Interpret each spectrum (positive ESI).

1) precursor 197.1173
59.050 1
81.070 1 C6H9+ (loss of C5H8O3)
91.055 3 C7H7+ (loss of C4H10O3)
93.070 12 C7H9+ (loss of C4H8O3)
95.049 3 C6H7O+ (loss of C5H10O2)
105.070 4 C8H9+ (loss of C3H8O3)
107.086 42 C8H11+ (loss of C3H6O3)
108.089 2
109.065 2 C7H9O+ (loss of C4H8O2)
109.101 3 C8H13+ (loss of C3H4O3)
119.086 4 C9H11+ (loss of C2H6O3)
121.065 5 C8H9O+ (loss of C3H8O2)
123.044 2 C7H7O2+ (loss of C4H10O)
123.117 2
133.101 37
134.105 3
135.117 53
136.120 5
137.060 3 C8H9O2+ (loss of C3H8O)
137.096 4 C9H13O+ (loss of C2H4O2)
151.112 5 C10H15O+ (loss of CH2O2)
161.096 33 C11H13O+ (loss of 2 H2O)
162.099 3
179.107 100 C11H15O2+ (loss of H2O)
180.110 9
197.117 46 precursor
Result: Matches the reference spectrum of Loliolide. Formula C11H16O3, ion [M+H]+, structure O1C(=O)C=C2C(C)(C)CC(O)CC12C. Belongs to Benzofurans. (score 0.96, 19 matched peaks). Eluted at 2.2 min.

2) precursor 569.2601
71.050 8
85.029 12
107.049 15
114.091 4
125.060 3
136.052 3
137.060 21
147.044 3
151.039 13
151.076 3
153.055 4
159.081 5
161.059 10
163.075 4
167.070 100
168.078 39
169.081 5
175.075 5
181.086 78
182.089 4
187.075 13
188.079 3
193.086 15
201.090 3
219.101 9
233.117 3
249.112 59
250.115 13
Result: No annotation. Eluted at 2.2 min.

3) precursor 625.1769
57.034 1 C3H5O+
61.029 1 C2H5O2+
71.050 12 C4H7O+
85.029 18 C4H5O2+
91.039 2 C3H7O3+
129.055 2 C6H9O3+
137.059 1
302.043 1
317.065 100 C16H13O7+
318.069 11
Result: C28H32O16, seen as [M+H]+. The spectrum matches isorhamnetin-3-O-rutinoside, COc1cc(-c2oc3cc(O)cc(O)c3c(=O)c2OC2OC(COC3OC(C)C(O)C(O)C3O)C(O)C(O)C2O)ccc1O (MSI level 2). Regioisomers cannot be ruled out by MS2. Belongs to Flavonoids. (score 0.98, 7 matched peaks). Eluted at 2.1 min.

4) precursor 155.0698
53.039 4 C4H5+ (loss of C4H6O3)
55.018 2
65.039 2 C5H5+ (loss of C3H6O3)
67.055 6 C5H7+ (loss of C3H4O3)
72.938 7
77.039 2
90.948 2
93.034 1
94.037 1
95.049 100 C6H7O+ (loss of C2H4O2)
96.053 5
105.045 8
109.101 6
110.071 2
111.044 2 C6H7O2+ (loss of C2H4O)
112.047 3
113.964 13
123.044 81 C7H7O2+ (loss of CH4O)
124.047 5
126.063 3
127.039 1
131.974 4
137.096 1
139.039 1
140.047 22
143.017 4
152.023 6
155.070 12 precursor
Result: [M+H]+ of Hydroxytyrosol (C8H10O3); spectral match. OCCc1ccc(O)c(O)c1. Compound class: Benzenoids / Phenols. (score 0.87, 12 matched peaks). Eluted at 2.0 min.

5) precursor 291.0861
79.022 1
95.049 3 C6H7O+ (loss of C9H8O5)
96.081 2
114.092 5
119.049 4 C8H7O+ (loss of C7H8O5)
123.044 53 C7H7O2+ (loss of C8H8O4)
124.047 3
127.039 2 C6H7O3+ (loss of C9H8O3)
137.060 3
139.039 100 C7H7O3+ (loss of C8H8O3)
140.042 6
147.044 25 C9H7O2+ (loss of C6H8O4)
148.047 1
151.039 3 C8H7O3+ (loss of C7H8O3)
161.060 11 C10H9O2+ (loss of C5H6O4)
163.039 2 C9H7O3+ (loss of C6H8O3)
163.075 1
165.055 12 C9H9O3+ (loss of C6H6O3)
169.049 1 C8H9O4+ (loss of C7H6O2)
179.070 6 C10H11O3+ (loss of C5H4O3)
189.054 2 C11H9O3+ (loss of C4H6O3)
207.065 17 C11H11O4+ (loss of C4H4O2)
231.065 1
Result: [M+H]+, C15H14O6, Oc1cc(O)c2c(c1)OC(c1ccc(O)c(O)c1)C(O)C2, epicatechin [level 2] Ambiguous: 3`,4,4`,5,7-Pentahydroxyflavan (Oc1cc(O)c2c(c1)OC(c1ccc(O)c(O)c1)CC2O) fits too. Compound class: Phenylpropanoids and polyketides / Flavonoids. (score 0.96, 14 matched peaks). Eluted at 1.4 min.

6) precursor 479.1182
61.029 2 C2H5O2+
64.055 5
69.034 2 C4H5O+
73.029 2
85.029 10 C4H5O2+
97.029 4 C5H5O2+
114.091 6
123.044 3
127.039 2 C6H7O3+
137.060 15
149.059 3
151.039 3
151.075 8
161.059 5
163.075 2
165.055 2
167.070 5
177.054 2
181.049 2
189.091 3
265.086 3
285.039 2 C15H9O6+ (loss of C7H14O6)
302.041 9
317.065 100 C16H13O7+ (loss of C6H10O5)
318.069 13
434.297 2
460.278 9
461.281 3
Result: Tentative: Isorhamnetin-3-O-glucoside (C22H22O12, [M+H]+), COc1cc(-c2oc3cc(O)cc(O)c3c(=O)c2OC2OC(CO)C(O)C(O)C2O)ccc1O, or a close isomer. Class: Phenylpropanoids and polyketides / Flavonoids. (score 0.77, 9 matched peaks). Eluted at 2.2 min.

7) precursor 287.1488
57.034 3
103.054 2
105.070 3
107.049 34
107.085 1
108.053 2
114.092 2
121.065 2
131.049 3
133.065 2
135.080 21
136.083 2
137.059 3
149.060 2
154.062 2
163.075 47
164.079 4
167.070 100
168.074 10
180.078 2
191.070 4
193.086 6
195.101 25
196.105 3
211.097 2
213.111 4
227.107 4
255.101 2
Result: Unassigned. Eluted at 1.8 min.

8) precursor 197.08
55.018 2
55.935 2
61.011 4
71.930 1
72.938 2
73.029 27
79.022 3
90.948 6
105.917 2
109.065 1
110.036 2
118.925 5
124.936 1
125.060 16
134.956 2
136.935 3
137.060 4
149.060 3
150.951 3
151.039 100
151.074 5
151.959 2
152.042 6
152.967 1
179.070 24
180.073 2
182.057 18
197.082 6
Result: Not annotated. Eluted at 1.4 min.

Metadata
Organism or sample type: Euphorbiaceae
Mass spectrometer: Q-Exactive Plus
Preparation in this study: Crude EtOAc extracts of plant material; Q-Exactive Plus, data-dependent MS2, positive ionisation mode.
Setting: New Caledonia
Method: Q-Exactive Plus, ddMS2, positive mode
Material: plant crude extract
Extract: ethyl acetate
Project: New Caledonian Euphorbiaceae part1
Accession: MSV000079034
